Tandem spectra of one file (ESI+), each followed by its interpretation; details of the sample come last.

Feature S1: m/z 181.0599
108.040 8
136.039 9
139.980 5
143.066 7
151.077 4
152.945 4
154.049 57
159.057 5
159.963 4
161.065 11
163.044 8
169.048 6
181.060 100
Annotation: Fragment formulas: 154.049 C7H8NO3+, 136.039 C7H6NO2+. C8H9N2O3+; most likely C8H8N2O3 as [M+H]+. No structure assigned. Retention 2.1 min.
Candidates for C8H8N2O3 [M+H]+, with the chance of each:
- 2-(2-carbamoyl-4-pyridinyl)acetic acid, NC(=O)c1cc(CC(=O)O)ccn1, p=0.07
- 1,4-dihydroquinazoline-4,6,7-triol, Oc1cc2c(cc1O)C(O)N=CN2, p=0.06
- something else, p=0.87

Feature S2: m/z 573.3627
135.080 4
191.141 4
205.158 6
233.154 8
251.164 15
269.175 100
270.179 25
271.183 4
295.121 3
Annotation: Assigned ions: 269.175 C15H25O4+, 251.164 C15H23O3+, 205.158 C14H21O+. Composition C30H53O10+; not identified further. Retention 2.4 min.

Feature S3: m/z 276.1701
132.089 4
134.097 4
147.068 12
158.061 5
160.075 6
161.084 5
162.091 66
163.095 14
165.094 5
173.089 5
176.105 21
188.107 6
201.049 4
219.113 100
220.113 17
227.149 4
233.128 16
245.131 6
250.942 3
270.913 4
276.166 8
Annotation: Main product ions: 219.113 C12H15N2O2+, 176.105 C11H14NO+, 162.091 C10H12NO+. Neutral formula C15H21N3O2 ([M+H]+); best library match Physostigmine, SMILES CNC(=O)Oc1ccc2c(c1)C1(C)CCN(C)C1N2C. Compound class: Organoheterocyclic compounds > Indoles and derivatives. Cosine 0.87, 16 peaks. Retention 2.4 min.

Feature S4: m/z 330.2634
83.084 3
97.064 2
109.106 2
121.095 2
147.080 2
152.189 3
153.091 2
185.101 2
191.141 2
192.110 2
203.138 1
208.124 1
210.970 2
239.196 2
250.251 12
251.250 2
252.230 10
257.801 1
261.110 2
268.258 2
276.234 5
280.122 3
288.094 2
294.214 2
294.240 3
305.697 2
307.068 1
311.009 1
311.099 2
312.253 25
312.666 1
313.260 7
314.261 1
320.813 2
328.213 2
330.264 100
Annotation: Peaks explained: 312.253 C18H34NO3+, 294.240 C18H32NO2+, 252.230 C16H30NO+, 250.251 C17H32N+. Composition C18H36NO4+; not identified further. Retention 3.2 min.

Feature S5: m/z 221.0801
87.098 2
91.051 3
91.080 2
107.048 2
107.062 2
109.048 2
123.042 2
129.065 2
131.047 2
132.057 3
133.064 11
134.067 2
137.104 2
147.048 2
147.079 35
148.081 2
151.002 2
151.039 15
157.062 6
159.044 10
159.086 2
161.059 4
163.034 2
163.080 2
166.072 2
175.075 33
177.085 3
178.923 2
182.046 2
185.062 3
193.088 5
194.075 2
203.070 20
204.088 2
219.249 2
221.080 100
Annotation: Fragments: 175.075 C11H11O2+, 147.079 C10H11O+. Composition C12H13O4+; not identified further. Retention 3.4 min.

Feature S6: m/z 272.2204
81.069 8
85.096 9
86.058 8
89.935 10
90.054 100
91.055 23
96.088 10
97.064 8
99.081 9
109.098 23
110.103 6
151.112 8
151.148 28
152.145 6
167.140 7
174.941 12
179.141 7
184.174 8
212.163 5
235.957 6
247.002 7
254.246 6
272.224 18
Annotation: Main product ions: 179.141 C12H19O+, 151.148 C11H19+, 99.081 C6H11O+, 97.064 C6H9O+, 90.054 C3H8NO2+, 81.069 C6H9+. C15H30NO3+; most likely C15H29NO3 as [M+H]+. No structure assigned. Likely class: Carboxylic acids and derivatives. Retention 5.7 min.

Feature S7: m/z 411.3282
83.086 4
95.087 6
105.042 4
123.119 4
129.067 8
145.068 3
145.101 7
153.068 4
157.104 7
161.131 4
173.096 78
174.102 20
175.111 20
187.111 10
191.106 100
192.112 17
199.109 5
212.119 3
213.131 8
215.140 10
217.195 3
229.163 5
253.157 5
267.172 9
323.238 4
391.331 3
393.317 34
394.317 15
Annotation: C28H43O2+; most likely C28H42O2 as [M+H]+. No structure assigned. Likely class: Steroids and steroid derivatives. Retention 7.6 min.
Candidates, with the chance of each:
- C=C(CCC(C)C1CCC2C3=C(CCC21C)C1(C)CCC(O)CC1=CC3=O)C(C)C as [M+H]+ (in silico), p=0.18
- Ergosterol peroxide, CC(C)C(C)C=CC(C)C1CCC2C1(C)CCC1C23C=CC2(CC(O)CCC12C)OO3 as [M+H-H2O]+, p=0.13
- something else, p=0.69

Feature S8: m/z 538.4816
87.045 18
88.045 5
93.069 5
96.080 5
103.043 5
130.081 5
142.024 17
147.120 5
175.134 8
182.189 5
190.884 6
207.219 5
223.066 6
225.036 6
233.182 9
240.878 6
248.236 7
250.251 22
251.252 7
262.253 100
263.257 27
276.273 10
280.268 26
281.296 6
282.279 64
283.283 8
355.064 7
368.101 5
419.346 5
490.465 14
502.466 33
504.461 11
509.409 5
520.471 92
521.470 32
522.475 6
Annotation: Main product ions: 520.471 C33H62NO3+, 282.279 C18H36NO+, 262.253 C18H32N+. Composition C33H64NO4+; not identified further. Likely class: Fatty Acyls. Retention 8.9 min.

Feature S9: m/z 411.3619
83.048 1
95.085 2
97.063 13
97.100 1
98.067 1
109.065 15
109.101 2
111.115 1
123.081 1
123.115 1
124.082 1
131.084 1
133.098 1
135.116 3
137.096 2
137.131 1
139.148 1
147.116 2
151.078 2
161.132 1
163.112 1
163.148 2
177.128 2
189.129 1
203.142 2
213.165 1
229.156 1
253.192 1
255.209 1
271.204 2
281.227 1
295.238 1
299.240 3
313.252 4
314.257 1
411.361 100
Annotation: Peaks explained: 109.065 C7H9O+, 97.063 C6H9O+. Composition C29H47O+; not identified further. Likely class: Steroids and steroid derivatives. Retention 9.4 min.

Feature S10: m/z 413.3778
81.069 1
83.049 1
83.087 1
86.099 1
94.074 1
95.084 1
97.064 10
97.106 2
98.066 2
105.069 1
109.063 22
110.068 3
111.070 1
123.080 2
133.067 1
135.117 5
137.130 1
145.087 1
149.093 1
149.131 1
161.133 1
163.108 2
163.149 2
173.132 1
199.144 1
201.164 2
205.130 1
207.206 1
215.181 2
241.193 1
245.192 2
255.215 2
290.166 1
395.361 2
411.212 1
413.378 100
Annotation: Peaks explained: 135.117 C10H15+, 123.080 C8H11O+, 109.063 C7H9O+, 97.064 C6H9O+. Composition C29H49O+; not identified further. Retention 9.8 min.
Candidates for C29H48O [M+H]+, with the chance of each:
- CC(C)CCCC(C)C1CCC2C3C(CCC12C)C1(C)CCC(=O)C=C1CC3(C)C, p=0.09
- CC(C)C(C)CCC(C)C1CCC2C3C(C)CC4=CC(=O)CCC4(C)C3CCC12C, p=0.06
- something else, p=0.85

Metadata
Species: Homo sapiens
Mass spectrometer: maXis
Study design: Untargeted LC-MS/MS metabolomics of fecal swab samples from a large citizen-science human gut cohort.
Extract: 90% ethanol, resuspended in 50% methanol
Clinical group: unhealthy (not otherwise specified)
Material: feces
Data set: AmericanGut3K dataset
